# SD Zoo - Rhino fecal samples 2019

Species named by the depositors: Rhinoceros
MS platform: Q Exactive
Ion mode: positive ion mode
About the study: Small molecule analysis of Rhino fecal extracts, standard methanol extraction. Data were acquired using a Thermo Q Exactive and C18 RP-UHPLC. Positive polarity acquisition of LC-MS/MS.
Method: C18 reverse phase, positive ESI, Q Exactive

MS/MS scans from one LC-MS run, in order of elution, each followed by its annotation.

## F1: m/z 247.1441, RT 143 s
++++ [above 50% of base peak]:
247.144 [precursor]
++ [4-15%]:
130.848 / 132.947 / 147.092 [C9H11N2+ (C5H8O2 lost)] / 229.134 [C14H17N2O+ (H2O lost)]
Result: Ion formula C14H19N2O2+; adduct and structure open. Estimated probability 0.94.

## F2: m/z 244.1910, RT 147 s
++++ [above 50% of base peak]:
70.065 [C4H8N+ (C9H18O3 lost)] / 244.191 [precursor]
++ [4-15%]:
84.987 / 91.868 / 109.858 / 120.048 / 130.086 [C6H12NO2+ (C7H14O lost)] / 148.146 / 226.180 [C13H24NO2+ (H2O lost)]
Result: Ion formula C13H26NO3+; adduct and structure open. Estimated probability 0.99.

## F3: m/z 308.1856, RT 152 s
++++ [above 50% of base peak]:
308.186 [precursor]
+++ [15-50%]:
147.044 [C9H7O2+ (C8H19NO2 lost)] / 190.122 [C12H16NO+ (C5H10O3 lost)] / 208.133 [C12H18NO2+ (C5H8O2 lost)]
++ [4-15%]:
55.055 [C4H7+] / 67.964 / 101.060 [C5H9O2+] / 162.112 [C7H16NO3+ (C10H10O lost)] / 253.082 / 269.086 / 293.177
Result: Ion formula C17H26NO4+; adduct and structure open. Estimated probability 0.98.
